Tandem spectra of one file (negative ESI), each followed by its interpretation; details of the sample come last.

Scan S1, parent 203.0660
73.0391|22 = C2H5N2O- (C5H6O4 lost)
74.0231|100 = C2H4NO2- (C5H7NO3 lost)
87.0549|4 = C3H7N2O- (C4H4O4 lost)
102.0546|30 = C4H8NO2- (C3H3NO3 lost)
115.0860|33 = C5H11N2O- (C2O4 lost)
128.0336|57 = C5H6NO3- (C2H5NO2 lost)
141.0655|19 = C6H9N2O2- (CH2O3 lost)
159.0759|50 = C6H11N2O3- (CO2 lost)
185.0555|58 = C7H9N2O4- (H2O lost)
203.0660|50 = precursor
ID: Composition C7H11N2O5-; not identified further. Likely class: Carboxylic acids and derivatives. Retention 553 s. CE 30.

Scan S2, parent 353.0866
135.0436|12 = C8H7O2-
173.0441|20 = C7H9O5- (C9H8O4 lost)
179.0336|24 = C9H7O4- (C7H10O5 lost)
191.0547|100 = C7H11O6- (C9H6O3 lost)
353.0862|4 = precursor
ID: Neutral formula C16H18O9 ([M-H]-); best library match Chlorogenic Acid, SMILES O=C(C=Cc1ccc(O)c(O)c1)OC1CC(O)(C(=O)O)CC(O)C1O. The spectrum does not separate it from Cryptochlorogenic acid (O=C(C=Cc1ccc(O)c(O)c1)OC1C(O)CC(O)(C(=O)O)CC1O). Retention 555 s. CE 30.

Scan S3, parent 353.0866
135.0436|10 = C8H7O2-
173.0440|17 = C7H9O5- (C9H8O4 lost)
179.0336|24 = C9H7O4- caffeate
191.0547|100 = C7H11O6- quinate
353.0859|4 = precursor
ID: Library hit: Chlorogenic Acid; C16H18O9; [M-H]-; O=C(C=Cc1ccc(O)c(O)c1)OC1CC(O)(C(=O)O)CC(O)C1O. Retention 558 s. CE 30.

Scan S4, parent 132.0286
50.0101|11
58.9533|12
71.0128|11 = C3H3O2- (CH3NO2 lost)
88.0389|100 = C3H6NO2- (CO2 lost)
112.9961|11
115.0022|11 = C4H3O4- (NH3 lost)
132.0293|15 = precursor
ID: C4H7NO4, seen as [M-H]-; assigned to Aspartic acid, NC(CC(=O)O)C(=O)O. Retention 561 s. CE 30.
Structure candidates for C4H7NO4 [M-H]-, most likely first: Aspartic acid, NC(CC(=O)O)C(=O)O, p=0.94; none of these, p=0.06

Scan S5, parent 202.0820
58.0283|8 = C2H4NO- (C5H8N2O3 lost)
70.0282|18 = C3H4NO- (C4H8N2O3 lost)
74.0231|100 = C2H4NO2- (C5H8N2O2 lost)
85.0392|10 = C3H5N2O- (C4H7NO3 lost)
87.0547|15 = C3H7N2O- (C4H5NO3 lost)
99.0549|7 = C4H7N2O- (C3H5NO3 lost)
127.0496|11 = C5H7N2O2- (C2H5NO2 lost)
140.0814|36 = C6H10N3O- (CH2O3 lost)
141.0654|30 = C6H9N2O2- (CH3NO2 lost)
185.0551|10 = C7H9N2O4- (NH3 lost)
202.0822|52 = precursor
ID: Composition C7H12N3O4-; not identified further. Retention 553 s. CE 30.

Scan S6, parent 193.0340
59.0123|97 = C2H3O2- (C4H6O5 lost)
71.0123|54 = C3H3O2- (C3H6O5 lost)
72.9915|90 = C2HO3- (C4H8O4 lost)
73.0279|34 = C3H5O2- (C3H4O5 lost)
85.0279|60 = C4H5O2- (C2H4O5 lost)
89.0228|17 = C3H5O3- (C3H4O4 lost)
95.0125|11 = C5H3O2- (CH6O5 lost)
101.0228|29 = C4H5O3- (C2H4O4 lost)
103.0019|18 = C3H3O4- (C3H6O3 lost)
113.0228|100 = C5H5O3- (CH4O4 lost)
131.0335|10 = C5H7O4- (CH2O3 lost)
133.0132|4 = C4H5O5- (C2H4O2 lost)
193.0337|18 = precursor
ID: Composition C6H9O7-; not identified further. Retention 561 s. CE 30.

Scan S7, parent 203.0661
73.0390|5 = C2H5N2O- (C5H6O4 lost)
74.0231|64 = C2H4NO2- (C5H7NO3 lost)
87.0550|4 = C3H7N2O- (C4H4O4 lost)
88.0388|100 = C3H6NO2- (C4H5NO3 lost)
98.0596|5 = C5H8NO- (C2H3NO4 lost)
102.0543|7 = C4H8NO2- (C3H3NO3 lost)
113.0342|35 = C4H5N2O2- (C3H6O3 lost)
115.0862|18 = C5H11N2O- (C2O4 lost)
128.0337|27 = C5H6NO3- (C2H5NO2 lost)
141.0655|45 = C6H9N2O2- (CH2O3 lost)
159.0764|26 = C6H11N2O3- (CO2 lost)
168.0289|37 = C7H6NO4- (H2O + NH3 lost)
185.0552|90 = C7H9N2O4- (H2O lost)
203.0666|27 = precursor
ID: Ion C7H11N2O5-, likely [M-H]- of C7H12N2O5; structure open. Retention 556 s. CE 30.
Structure candidates for C7H12N2O5 [M-H]-, most likely first: aspartylalanine, CC(NC(=O)C(N)CC(=O)O)C(=O)O, p=0.06; NC(CCC(=O)O)C(=O)NCC(=O)O, p=0.05; glycyl-glutamate, NCC(=O)NC(CCC(=O)O)C(=O)O, p=0.04; none of these, p=0.85

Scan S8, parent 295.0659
59.0123|79 = C2H3O2-
71.0122|89 = C3H3O2-
89.0229|100 = C3H5O3-
101.0228|27 = C4H5O3- (C6H10O7 lost)
113.0228|26 = C5H5O3- (C5H10O7 lost)
115.0023|22 = C4H3O4- (C6H12O6 lost)
119.0331|8 = C4H7O4- (C6H8O6 lost)
131.0333|8 = C5H7O4- (C5H8O6 lost)
133.0127|75 = C4H5O5- (C6H10O5 lost)
143.0330|9 = C6H7O4- (C4H8O6 lost)
149.0437|4 = C5H9O5- (C5H6O5 lost)
161.0442|5 = C6H9O5- (C4H6O5 lost)
179.0546|33 = C6H11O6- (C4H4O4 lost)
187.0237|5 = C7H7O6- (C3H8O4 lost)
205.0338|11 = C7H9O7- (C3H6O3 lost)
295.0659|8 = precursor
ID: Composition C10H15O10-; not identified further. Retention 554 s. CE 30.

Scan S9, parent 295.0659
59.0122|100 = C2H3O2-
71.0122|91 = C3H3O2-
85.0278|6 = C4H5O2-
87.0072|4 = C3H3O3-
89.0228|94 = C3H5O3-
101.0227|30 = C4H5O3- (C6H10O7 lost)
113.0229|20 = C5H5O3- (C5H10O7 lost)
115.0021|27 = C4H3O4- (C6H12O6 lost)
119.0334|11 = C4H7O4- (C6H8O6 lost)
133.0126|91 = C4H5O5- (C6H10O5 lost)
143.0337|5 = C6H7O4- (C4H8O6 lost)
161.0444|11 = C6H9O5- (C4H6O5 lost)
179.0547|38 = C6H11O6- (C4H4O4 lost)
205.0327|5 = C7H9O7- (C3H6O3 lost)
295.0663|12 = precursor
ID: Composition C10H15O10-; not identified further. Retention 564 s. CE 30.

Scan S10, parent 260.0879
71.0122|11 = C3H3O2- (C6H11N3O4 lost)
88.0391|25 = C3H6NO2- (C6H8N2O4 lost)
102.0545|9 = C4H8NO2- (C5H6N2O4 lost)
113.0343|24 = C4H5N2O2- (C5H9NO4 lost)
115.0019|34 = C4H3O4- (C5H11N3O2 lost)
127.0500|10 = C5H7N2O2- (C4H7NO4 lost)
128.0336|70 = C5H6NO3- (C4H8N2O3 lost)
131.0445|34 = C4H7N2O3- (C5H7NO3 lost)
144.0761|45 = C5H10N3O2- (C4H4O4 lost)
145.0604|38 = C5H9N2O3- (C4H5NO3 lost)
146.0448|22 = C5H8NO4- (C4H6N2O2 lost)
167.0451|7 = C7H7N2O3- (C2H7NO3 lost)
168.0291|10 = C7H6NO4- (C2H8N2O2 lost)
199.0711|9 = C8H11N2O4- (CH3NO2 lost)
200.7876|15
216.0971|17 = C8H14N3O4- (CO2 lost)
242.0782|10
260.0878|100 = precursor
ID: Ion C9H14N3O6-, likely [M-H]- of C9H15N3O6; structure open. Retention 564 s. CE 30.
Structure candidates for C9H15N3O6 [M-H]-, most likely first: Gly-Gly-Glu, NCC(=O)NCC(=O)NC(CCC(=O)O)C(=O)O, p=0.06; Asn-Glu, NC(=O)CC(N)C(=O)NC(CCC(=O)O)C(=O)O, p=0.04; none of these, p=0.90

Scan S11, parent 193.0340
57.0331|6 = C3H5O- (C3H4O6 lost)
59.0123|100 = C2H3O2- (C4H6O5 lost)
71.0123|49 = C3H3O2- (C3H6O5 lost)
72.9915|92 = C2HO3- (C4H8O4 lost)
73.0279|28 = C3H5O2- (C3H4O5 lost)
83.0122|5 = C4H3O2- (C2H6O5 lost)
85.0279|59 = C4H5O2- (C2H4O5 lost)
89.0228|22 = C3H5O3- (C3H4O4 lost)
95.0124|13 = C5H3O2- (CH6O5 lost)
101.0228|30 = C4H5O3- (C2H4O4 lost)
103.0020|18 = C3H3O4- (C3H6O3 lost)
113.0227|95 = C5H5O3- (CH4O4 lost)
131.0334|14 = C5H7O4- (CH2O3 lost)
133.0125|11 = C4H5O5- (C2H4O2 lost)
193.0339|17 = precursor
ID: Composition C6H9O7-; not identified further. Likely class: Organooxygen compounds. Retention 567 s. CE 30.

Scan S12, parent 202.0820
70.0282|18 = C3H4NO- (C4H8N2O3 lost)
87.0548|53 = C3H7N2O- (C4H5NO3 lost)
96.0076|22 = C4H2NO2- (C3H10N2O2 lost)
114.0180|42 = C4H4NO3- (C3H8N2O lost)
184.0715|100 = C7H10N3O3- (H2O lost)
202.0823|42 = precursor
ID: Composition C7H12N3O4-; not identified further. Retention 559 s. CE 30.

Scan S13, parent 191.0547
54.0454|1
57.0331|1
59.0123|2 = C2H3O2- (C5H8O4 lost)
71.0117|1 = C3H3O2- (C4H8O4 lost)
72.9912|1
85.0279|12 = C4H5O2- (C3H6O4 lost)
87.0071|6 = C3H3O3- (C4H8O3 lost)
93.0328|1 = C6H5O- (CH6O5 lost)
101.0592|1
102.9473|4
109.0274|1 = C6H5O2- (CH6O4 lost)
111.0071|8
127.0385|3 = C6H7O3- (CH2O2 + H2O lost)
129.0175|1
146.9369|1
147.0286|1
173.0440|3 = C7H9O5- (H2O lost)
191.0546|100 = precursor
ID: C7H12O6, [M-H]-: Quinic acid or an isomer (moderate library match). O=C(O)C1(O)CC(O)C(O)C(O)C1. Retention 565 s. CE 30.

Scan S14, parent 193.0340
59.0123|90 = C2H3O2- (C4H6O5 lost)
71.0123|51 = C3H3O2- (C3H6O5 lost)
72.9915|94 = C2HO3- (C4H8O4 lost)
73.0279|34 = C3H5O2- (C3H4O5 lost)
85.0279|58 = C4H5O2- (C2H4O5 lost)
89.0228|19 = C3H5O3- (C3H4O4 lost)
95.0121|13 = C5H3O2- (CH6O5 lost)
101.0227|30 = C4H5O3- (C2H4O4 lost)
103.0020|21 = C3H3O4- (C3H6O3 lost)
113.0228|100 = C5H5O3- (CH4O4 lost)
131.0334|13 = C5H7O4- (CH2O3 lost)
133.0132|7 = C4H5O5- (C2H4O2 lost)
193.0345|19 = precursor
ID: Composition C6H9O7-; not identified further. Retention 557 s. CE 30.

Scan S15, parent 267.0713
59.0122|16 = C2H3O2-
71.0124|18 = C3H3O2- (C6H12O7 lost)
72.9912|2 = C2HO3- (C7H14O6 lost)
75.0070|9 = C2H3O3- (C7H12O6 lost)
85.0277|19 = C4H5O2- (C5H10O7 lost)
87.0071|8 = C3H3O3- (C6H12O6 lost)
89.0225|6 = C3H5O3- (C6H10O6 lost)
95.0120|3 = C5H3O2- (C4H12O7 lost)
99.0071|4 = C4H3O3- (C5H12O6 lost)
103.0019|3 = C3H3O4- (C6H12O5 lost)
113.0228|50 = C5H5O3- (C4H10O6 lost)
120.1547|2
129.0178|3 = C5H5O4- (C4H10O5 lost)
199.9165|3
249.0610|4 = C9H13O8- (H2O lost)
267.0712|100 = precursor
ID: Ion C9H15O9-, likely [M-H]- of C9H16O9; structure open. Retention 553 s. CE 30.
Structure candidates for C9H16O9 [M-H]-, most likely first: O=C(O)C1OC(OCC(O)CO)C(O)C(O)C1O (in silico), p=0.06; O=C(O)C1OC(C(O)C(O)CO)C(O)C(O)C1O, p=0.05; O=C(O)C1OC(OC(CO)CO)C(O)C(O)C1O (in silico), p=0.04; none of these, p=0.85

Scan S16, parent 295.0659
59.0123|86 = C2H3O2-
71.0123|96 = C3H3O2-
89.0228|100 = C3H5O3-
101.0229|28 = C4H5O3- (C6H10O7 lost)
113.0229|27 = C5H5O3- (C5H10O7 lost)
115.0021|29 = C4H3O4- (C6H12O6 lost)
119.0331|10 = C4H7O4- (C6H8O6 lost)
131.0337|7 = C5H7O4- (C5H8O6 lost)
133.0126|84 = C4H5O5- (C6H10O5 lost)
143.0339|4 = C6H7O4- (C4H8O6 lost)
161.0439|9 = C6H9O5- (C4H6O5 lost)
179.0545|30 = C6H11O6- (C4H4O4 lost)
295.0661|4 = precursor
ID: Composition C10H15O10-; not identified further. Retention 558 s. CE 30.

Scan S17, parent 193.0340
57.0329|6 = C3H5O- (C3H4O6 lost)
59.0122|100 = C2H3O2- (C4H6O5 lost)
71.0123|50 = C3H3O2- (C3H6O5 lost)
72.9915|94 = C2HO3- (C4H8O4 lost)
73.0279|33 = C3H5O2- (C3H4O5 lost)
85.0278|61 = C4H5O2- (C2H4O5 lost)
89.0229|19 = C3H5O3- (C3H4O4 lost)
95.0121|12 = C5H3O2- (CH6O5 lost)
99.0065|5 = C4H3O3- (C2H6O4 lost)
101.0227|30 = C4H5O3- (C2H4O4 lost)
103.0020|23 = C3H3O4- (C3H6O3 lost)
113.0228|98 = C5H5O3- (CH4O4 lost)
131.0333|14 = C5H7O4- (CH2O3 lost)
133.0126|9 = C4H5O5- (C2H4O2 lost)
135.0474|8
193.0338|16 = precursor
ID: Composition C6H9O7-; not identified further. Retention 564 s. CE 30.

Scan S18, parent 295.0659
59.0123|95 = C2H3O2-
71.0122|100 = C3H3O2-
89.0228|100 = C3H5O3-
101.0227|24 = C4H5O3- (C6H10O7 lost)
113.0230|27 = C5H5O3- (C5H10O7 lost)
115.0021|28 = C4H3O4- (C6H12O6 lost)
119.0331|11 = C4H7O4- (C6H8O6 lost)
131.0331|4 = C5H7O4- (C5H8O6 lost)
133.0126|85 = C4H5O5- (C6H10O5 lost)
143.0337|9 = C6H7O4- (C4H8O6 lost)
161.0437|8 = C6H9O5- (C4H6O5 lost)
179.0548|34 = C6H11O6- (C4H4O4 lost)
ID: Composition C10H15O10-; not identified further. Retention 561 s. CE 30.

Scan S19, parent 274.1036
102.0546|23 = C4H8NO2- (C6H8N2O4 lost)
127.0498|35 = C5H7N2O2- (C5H9NO4 lost)
128.0337|65 = C5H6NO3- (C5H10N2O3 lost)
145.0603|100 = C5H9N2O3- (C5H7NO3 lost)
146.0443|12 = C5H8NO4- (C5H8N2O2 lost)
230.1138|21 = C9H16N3O4- (CO2 lost)
256.0930|21 = C10H14N3O5- (H2O lost)
274.1031|82 = precursor
ID: Composition C10H16N3O6-; not identified further. Likely class: Carboxylic acids and derivatives. Retention 559 s. CE 30.

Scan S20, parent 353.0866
135.0435|9 = C8H7O2-
173.0442|16 = C7H9O5- (C9H8O4 lost)
179.0335|24 = C9H7O4- caffeate
191.0547|100 = C7H11O6- quinate
353.0847|5 = precursor
ID: C16H18O9, seen as [M-H]-. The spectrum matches Chlorogenic Acid, O=C(C=Cc1ccc(O)c(O)c1)OC1CC(O)(C(=O)O)CC(O)C1O (MSI level 2). Retention 562 s. CE 30.

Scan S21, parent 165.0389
59.0124|12 = C2H3O2- (C3H6O4 lost)
71.0128|4 = C3H3O2- (C2H6O4 lost)
75.0072|88 = C2H3O3- (C3H6O3 lost)
78.9578|13
96.9680|58
121.0281|23
129.0179|6 = C5H5O4- (2 H2O lost)
147.0289|16 = C5H7O5- (H2O lost)
165.0390|100 = precursor
ID: Composition C5H9O6-; not identified further. Retention 568 s. CE 30.

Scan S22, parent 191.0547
57.0329|1
59.0122|2 = C2H3O2- (C5H8O4 lost)
71.0122|1 = C3H3O2- (C4H8O4 lost)
85.0278|13 = C4H5O2- (C3H6O4 lost)
87.0071|6 = C3H3O3- (C4H8O3 lost)
93.0328|1 = C6H5O- (CH6O5 lost)
102.9474|3
109.0278|1 = C6H5O2- (CH6O4 lost)
111.0071|9
111.0436|1 = C6H7O2- (CH4O4 lost)
127.0386|3 = C6H7O3- (CH2O2 + H2O lost)
129.0176|1
146.9366|1
173.0445|2 = C7H9O5- (H2O lost)
191.0547|100 = precursor
ID: Formula C7H12O6, ion [M-H]-. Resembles Quinic acid (O=C(O)C1(O)CC(O)C(O)C(O)C1) but not peak for peak; possibly an isomer. Retention 568 s. CE 30.

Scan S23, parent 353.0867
135.0436|12 = C8H7O2-
173.0440|18 = C7H9O5- (C9H8O4 lost)
179.0334|27 = C9H7O4- caffeate
191.0547|100 = C7H11O6- quinate
353.0858|4 = precursor
ID: C16H18O9, seen as [M-H]-. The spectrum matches Chlorogenic Acid, O=C(C=Cc1ccc(O)c(O)c1)OC1CC(O)(C(=O)O)CC(O)C1O (MSI level 2). Retention 565 s. CE 30.

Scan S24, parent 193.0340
59.0123|90 = C2H3O2- (C4H6O5 lost)
71.0122|49 = C3H3O2- (C3H6O5 lost)
72.9915|92 = C2HO3- (C4H8O4 lost)
73.0279|32 = C3H5O2- (C3H4O5 lost)
75.0072|30 = C2H3O3- (C4H6O4 lost)
85.0279|67 = C4H5O2- (C2H4O5 lost)
85.8916|8
89.0226|10 = C3H5O3- (C3H4O4 lost)
90.9322|9
101.0228|35 = C4H5O3- (C2H4O4 lost)
103.0026|10 = C3H3O4- (C3H6O3 lost)
113.0228|100 = C5H5O3- (CH4O4 lost)
131.0334|12 = C5H7O4- (CH2O3 lost)
ID: Composition C6H9O7-; not identified further. Retention 554 s. CE 30.

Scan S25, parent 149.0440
59.0123|100 = C2H3O2- (C3H6O3 lost)
79.0328|22
131.0337|22 = C5H7O4- (H2O lost)
149.0440|43 = precursor
ID: Composition C5H9O5-; not identified further. Retention 565 s. CE 30.
Structure candidates for C5H10O5 [M-H]-, most likely first: 2-deoxy-ribonic acid, O=C(O)CC(O)C(O)CO, p=0.07; 3,5,5-trihydroxypentanoic acid, O=C(O)CC(O)CC(O)O, p=0.03; none of these, p=0.90

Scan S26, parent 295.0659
59.0123|81 = C2H3O2-
71.0122|82 = C3H3O2-
85.0280|11 = C4H5O2-
89.0228|100 = C3H5O3-
101.0227|28 = C4H5O3- (C6H10O7 lost)
113.0226|22 = C5H5O3- (C5H10O7 lost)
115.0018|23 = C4H3O4- (C6H12O6 lost)
119.0339|14 = C4H7O4- (C6H8O6 lost)
133.0125|69 = C4H5O5- (C6H10O5 lost)
143.0336|5 = C6H7O4- (C4H8O6 lost)
161.0443|10 = C6H9O5- (C4H6O5 lost)
179.0547|31 = C6H11O6- (C4H4O4 lost)
200.0711|5
205.0347|5 = C7H9O7- (C3H6O3 lost)
295.0672|4 = precursor
ID: Composition C10H15O10-; not identified further. Retention 568 s. CE 30.

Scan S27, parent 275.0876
102.0545|17 = C4H8NO2- (C6H7NO5 lost)
127.0497|12 = C5H7N2O2- (C5H8O5 lost)
128.0337|100 = C5H6NO3- (C5H9NO4 lost)
146.0444|66 = C5H8NO4- (C5H7NO3 lost)
239.0668|5 = C10H11N2O5- (2 H2O lost)
257.0764|12 = C10H13N2O6- (H2O lost)
275.0879|41 = precursor
ID: Composition C10H15N2O7-; not identified further. Retention 563 s. CE 30.

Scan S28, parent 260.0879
71.0122|7 = C3H3O2- (C6H11N3O4 lost)
74.0231|7 = C2H4NO2- (C7H10N2O4 lost)
88.0387|17 = C3H6NO2- (C6H8N2O4 lost)
96.0076|6 = C4H2NO2- (C5H12N2O4 lost)
102.0544|7 = C4H8NO2- (C5H6N2O4 lost)
113.0341|23 = C4H5N2O2- (C5H9NO4 lost)
115.0023|8 = C4H3O4- (C5H11N3O2 lost)
127.0497|25 = C5H7N2O2- (C4H7NO4 lost)
128.0340|33 = C5H6NO3- (C4H8N2O3 lost)
131.0446|21 = C4H7N2O3- (C5H7NO3 lost)
144.0763|23 = C5H10N3O2- (C4H4O4 lost)
145.0602|29 = C5H9N2O3- (C4H5NO3 lost)
146.0441|6 = C5H8NO4- (C4H6N2O2 lost)
181.0605|5 = C8H9N2O3- (CH5NO3 lost)
216.0974|8 = C8H14N3O4- (CO2 lost)
225.0506|100 = C9H9N2O5- (H2O + NH3 lost)
242.0771|23 = C9H12N3O5- (H2O lost)
260.0880|57 = precursor
ID: Ion C9H14N3O6-, likely [M-H]- of C9H15N3O6; structure open. Likely class: Carboxylic acids and derivatives. Retention 567 s. CE 30.
Structure candidates for C9H15N3O6 [M-H]-, most likely first: aspartylglutamine, NC(=O)CCC(NC(=O)C(N)CC(=O)O)C(=O)O, p=0.07; Asn-Glu, NC(=O)CC(N)C(=O)NC(CCC(=O)O)C(=O)O, p=0.04; none of these, p=0.89

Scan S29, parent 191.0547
57.0328|1
59.0124|3 = C2H3O2- (C5H8O4 lost)
71.0123|1 = C3H3O2- (C4H8O4 lost)
75.0069|1
85.0278|16 = C4H5O2- (C3H6O4 lost)
87.0072|8 = C3H3O3- (C4H8O3 lost)
93.0329|1 = C6H5O- (CH6O5 lost)
101.0589|1
102.9471|5
111.0073|11
127.0381|3 = C6H7O3- (CH2O2 + H2O lost)
173.0439|1 = C7H9O5- (H2O lost)
191.0547|100 = precursor
ID: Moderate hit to Quinic acid, O=C(O)C1(O)CC(O)C(O)C(O)C1; C7H12O6 as [M-H]-. The formula is firmer than the structure. May be an in-source fragment of S23. Retention 561 s. CE 30.

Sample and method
Mass spectrometer: Thermo Q Exactive Plus Orbitrap
Run type: pooled QC
Method: HILIC, negative mode
Sample metadata: material: Jejunum
Study: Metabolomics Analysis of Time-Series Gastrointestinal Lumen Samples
